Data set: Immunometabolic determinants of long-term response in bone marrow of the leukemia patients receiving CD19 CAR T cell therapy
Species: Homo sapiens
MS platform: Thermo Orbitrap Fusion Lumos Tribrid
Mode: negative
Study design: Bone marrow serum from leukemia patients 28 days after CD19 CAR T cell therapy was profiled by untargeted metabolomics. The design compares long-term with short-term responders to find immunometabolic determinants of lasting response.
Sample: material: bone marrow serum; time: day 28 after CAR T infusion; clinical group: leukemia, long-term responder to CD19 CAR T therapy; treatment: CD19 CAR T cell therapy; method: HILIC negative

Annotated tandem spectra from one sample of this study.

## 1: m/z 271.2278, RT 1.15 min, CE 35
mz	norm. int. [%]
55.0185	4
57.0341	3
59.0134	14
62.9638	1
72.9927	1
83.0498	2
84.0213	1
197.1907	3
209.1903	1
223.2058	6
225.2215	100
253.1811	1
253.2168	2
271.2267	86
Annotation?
The ion is C16H31O3-. Likely class: Fatty Acyls. Confidence 1.00.
Fragment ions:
  271.2267 C16H31O3- precursor
  225.2215 C15H29O- (loss of CH2O2)
  223.2058 C15H27O- (loss of CH4O2)
  59.0134 C2H3O2-
  55.0185 C3H3O-

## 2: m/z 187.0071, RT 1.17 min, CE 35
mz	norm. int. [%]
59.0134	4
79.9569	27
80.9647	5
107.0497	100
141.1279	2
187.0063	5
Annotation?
C7H7O4S-; most likely C7H8O4S as [M-H]-. No structure assigned. Confidence 1.00.
Possible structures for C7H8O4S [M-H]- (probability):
  p-Cresol sulfate, Cc1ccc(OS(=O)(=O)O)cc1 0.47
  o-cresol sulfate, Cc1ccccc1OS(=O)(=O)O 0.05
  not listed 0.48
Fragment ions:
  187.0063 C7H7O4S- precursor
  107.0497 C7H7O- (loss of SO3)
  80.9647 HO3S-

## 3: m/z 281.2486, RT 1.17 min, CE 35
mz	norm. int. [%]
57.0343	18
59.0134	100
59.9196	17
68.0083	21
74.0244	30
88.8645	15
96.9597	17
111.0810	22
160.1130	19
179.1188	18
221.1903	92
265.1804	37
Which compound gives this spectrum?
The ion is C18H33O2-. Confidence 0.95.
Fragment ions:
  221.1903 C15H25O- (loss of C3H8O)
  111.0810 C7H11O-
  59.0134 C2H3O2-
  57.0343 C3H5O-

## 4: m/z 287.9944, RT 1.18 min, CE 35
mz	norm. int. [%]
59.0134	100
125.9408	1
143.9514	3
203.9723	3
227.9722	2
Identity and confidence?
Unknown.

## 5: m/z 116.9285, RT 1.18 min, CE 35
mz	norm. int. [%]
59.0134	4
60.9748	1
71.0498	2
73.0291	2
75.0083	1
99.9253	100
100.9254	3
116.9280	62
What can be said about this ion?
Unknown.

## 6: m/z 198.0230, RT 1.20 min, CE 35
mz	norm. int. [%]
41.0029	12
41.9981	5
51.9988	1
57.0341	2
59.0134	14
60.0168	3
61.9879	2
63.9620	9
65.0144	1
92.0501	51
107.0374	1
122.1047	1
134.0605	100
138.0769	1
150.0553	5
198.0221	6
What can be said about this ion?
The ion is C8H8NO3S-. Likely class: Benzene and substituted derivatives. Confidence 1.00.
Fragment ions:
  198.0221 C8H8NO3S- precursor
  150.0553 C8H8NO2- (loss of OS)
  134.0605 C8H8NO- (loss of O2S)
  92.0501 C6H6N-
  59.0134 C2H3O2-
  41.9981 CNO-
  41.0029 C2HO-

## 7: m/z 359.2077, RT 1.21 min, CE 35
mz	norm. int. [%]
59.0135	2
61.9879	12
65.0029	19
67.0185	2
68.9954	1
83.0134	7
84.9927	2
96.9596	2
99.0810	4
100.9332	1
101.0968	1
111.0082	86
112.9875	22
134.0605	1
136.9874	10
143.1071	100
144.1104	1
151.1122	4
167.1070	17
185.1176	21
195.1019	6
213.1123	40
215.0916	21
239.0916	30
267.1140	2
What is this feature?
The ion is C18H31O7-. Confidence 1.00.
Fragment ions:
  215.0916 C10H15O5-
  213.1123 C11H17O4-
  195.1019 C11H15O3-
  185.1176 C10H17O3-
  167.1070 C10H15O2-
  143.1071 C8H15O2-
  112.9875 C4HO4-
  111.0082 C5H3O3-
  99.0810 C6H11O-
  83.0134 C4H3O2-
  65.0029 C4HO-

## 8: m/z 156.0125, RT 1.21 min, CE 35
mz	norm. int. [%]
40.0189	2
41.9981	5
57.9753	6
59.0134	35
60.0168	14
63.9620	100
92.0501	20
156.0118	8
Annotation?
The ion is C6H6NO2S-. Possibly formed in the source. Confidence 1.00.
Fragment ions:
  156.0118 C6H6NO2S- precursor
  92.0501 C6H6N- (loss of O2S)
  59.0134 C2H3O2- (loss of C4H3NS)
  57.9753 CNS- (loss of C5H6O2)
  41.9981 CNO-

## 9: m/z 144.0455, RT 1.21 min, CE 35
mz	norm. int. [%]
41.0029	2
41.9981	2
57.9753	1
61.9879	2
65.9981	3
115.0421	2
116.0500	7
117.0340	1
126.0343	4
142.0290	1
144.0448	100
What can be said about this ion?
Formula C9H7NO, ion [M-H]-. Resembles Indole-3-carboxaldehyde (O=Cc1c[nH]c2ccccc12) but not peak for peak; possibly an isomer. Belongs to Indoles and derivatives.
Fragment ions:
  144.0448 C9H6NO- precursor
  117.0340 C8H5O- (loss of HCN)
  116.0500 C8H6N- (loss of CO)
  115.0421 C8H5N-•
  65.9981 C3NO- (loss of C6H6)
  41.0029 C2HO-

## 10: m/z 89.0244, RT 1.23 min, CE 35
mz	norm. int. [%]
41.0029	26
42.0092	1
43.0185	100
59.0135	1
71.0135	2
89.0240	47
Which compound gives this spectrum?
The ion is C3H5O3-. Confidence 1.00.
Fragment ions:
  89.0240 C3H5O3- precursor
  43.0185 C2H3O- (loss of CH2O2)
  41.0029 C2HO- (loss of CH4O2)

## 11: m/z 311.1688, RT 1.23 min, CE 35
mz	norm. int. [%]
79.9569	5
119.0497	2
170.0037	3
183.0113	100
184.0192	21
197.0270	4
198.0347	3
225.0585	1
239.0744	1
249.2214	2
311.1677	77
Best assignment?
C17H27O3S-; most likely C17H28O3S as [M-H]-. No structure assigned. Likely class: Benzene and substituted derivatives. Confidence 0.99.
Possible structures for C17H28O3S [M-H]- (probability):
  4-undecan-3-ylbenzenesulfonic acid, CCCCCCCCC(CC)c1ccc(S(=O)(=O)O)cc1 0.13
  4-undecan-6-ylbenzenesulfonic acid, CCCCCC(CCCCC)c1ccc(S(=O)(=O)O)cc1 0.11
  C11-LAS, CCCCCCC(CCCC)c1ccc(S(=O)(=O)O)cc1 0.07
  4-undecan-2-ylbenzenesulfonic acid, CCCCCCCCCC(C)c1ccc(S(=O)(=O)O)cc1 0.07
  not listed 0.62
Fragment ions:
  311.1677 C17H27O3S- precursor
  197.0270 C9H9O3S-
  184.0192 C8H8O3S-•
  183.0113 C8H7O3S-

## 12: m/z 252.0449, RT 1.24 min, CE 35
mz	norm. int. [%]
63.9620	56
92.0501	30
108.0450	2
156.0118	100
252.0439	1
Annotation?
C10H10N3O3S-; most likely C10H11N3O3S as [M-H]-. No structure assigned. Likely class: Benzene and substituted derivatives. Confidence 1.00.
Fragment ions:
  252.0439 C10H10N3O3S- precursor
  156.0118 C6H6NO2S- (loss of C4H4N2O)
  92.0501 C6H6N-

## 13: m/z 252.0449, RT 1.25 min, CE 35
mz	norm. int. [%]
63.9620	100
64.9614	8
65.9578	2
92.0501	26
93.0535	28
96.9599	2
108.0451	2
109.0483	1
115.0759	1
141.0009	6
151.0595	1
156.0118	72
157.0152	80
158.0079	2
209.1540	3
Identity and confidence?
C10H10N3O3S-; most likely C10H11N3O3S as [M-H]-. No structure assigned. Likely class: Benzene and substituted derivatives. Confidence 1.00.
Fragment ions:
  156.0118 C6H6NO2S- (loss of C4H4N2O)
  141.0009 C6H5O2S-
  92.0501 C6H6N-

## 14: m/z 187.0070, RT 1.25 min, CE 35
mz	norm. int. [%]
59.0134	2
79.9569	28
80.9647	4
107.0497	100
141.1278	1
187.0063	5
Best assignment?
C7H7O4S-; most likely C7H8O4S as [M-H]-. No structure assigned. Likely class: Organic sulfuric acids and derivatives. Confidence 1.00.
Possible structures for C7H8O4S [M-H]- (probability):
  p-Cresol sulfate, Cc1ccc(OS(=O)(=O)O)cc1 0.47
  o-cresol sulfate, Cc1ccccc1OS(=O)(=O)O 0.05
  not listed 0.48
Fragment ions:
  187.0063 C7H7O4S- precursor
  107.0497 C7H7O- (loss of SO3)
  80.9647 HO3S-

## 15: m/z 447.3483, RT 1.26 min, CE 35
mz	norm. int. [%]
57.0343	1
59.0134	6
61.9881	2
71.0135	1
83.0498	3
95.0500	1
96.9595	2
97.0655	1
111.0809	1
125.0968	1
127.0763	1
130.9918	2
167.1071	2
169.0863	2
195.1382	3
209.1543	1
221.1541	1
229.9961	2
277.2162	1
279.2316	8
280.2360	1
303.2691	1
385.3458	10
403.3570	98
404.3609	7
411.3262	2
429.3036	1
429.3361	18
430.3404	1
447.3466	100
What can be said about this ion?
C28H47O4-; most likely C28H48O4 as [M-H]-. No structure assigned. Likely class: Fatty Acyls. Confidence 0.98.
Fragment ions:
  447.3466 C28H47O4- precursor
  429.3361 C28H45O3- (loss of H2O)
  403.3570 C27H47O2- (loss of CO2)
  385.3458 C27H45O- (loss of CH2O3)
  279.2316 C18H31O2-
  59.0134 C2H3O2-

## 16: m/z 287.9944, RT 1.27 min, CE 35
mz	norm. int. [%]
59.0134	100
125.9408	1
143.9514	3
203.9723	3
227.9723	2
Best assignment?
Unknown.

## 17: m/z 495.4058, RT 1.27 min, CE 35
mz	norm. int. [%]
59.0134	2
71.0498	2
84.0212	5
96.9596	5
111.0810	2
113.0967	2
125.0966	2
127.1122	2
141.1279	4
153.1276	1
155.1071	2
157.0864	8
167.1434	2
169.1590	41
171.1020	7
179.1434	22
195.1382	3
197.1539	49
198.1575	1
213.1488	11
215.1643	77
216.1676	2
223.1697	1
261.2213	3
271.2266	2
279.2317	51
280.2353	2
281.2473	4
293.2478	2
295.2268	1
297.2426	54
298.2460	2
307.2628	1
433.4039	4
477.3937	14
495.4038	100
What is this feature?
The ion is C30H55O5-. Confidence 1.00.
Fragment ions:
  495.4038 C30H55O5- precursor
  477.3937 C30H53O4- (loss of H2O)
  433.4039 C29H53O2- (loss of CH2O3)
  297.2426 C18H33O3-
  281.2473 C18H33O2-
  279.2317 C18H31O2-
  215.1643 C12H23O3-
  213.1488 C12H21O3-
  197.1539 C12H21O2-
  179.1434 C12H19O-
  171.1020 C9H15O3-
  169.1590 C11H21O-
  157.0864 C8H13O3-
  141.1279 C9H17O-

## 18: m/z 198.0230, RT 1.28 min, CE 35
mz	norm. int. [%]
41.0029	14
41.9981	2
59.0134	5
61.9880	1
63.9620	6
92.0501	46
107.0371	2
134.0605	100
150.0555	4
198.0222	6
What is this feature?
The ion is C8H8NO3S-. Likely class: Benzene and substituted derivatives. Confidence 1.00.
Fragment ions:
  198.0222 C8H8NO3S- precursor
  134.0605 C8H8NO- (loss of O2S)
  92.0501 C6H6N-
  59.0134 C2H3O2-
  41.0029 C2HO-
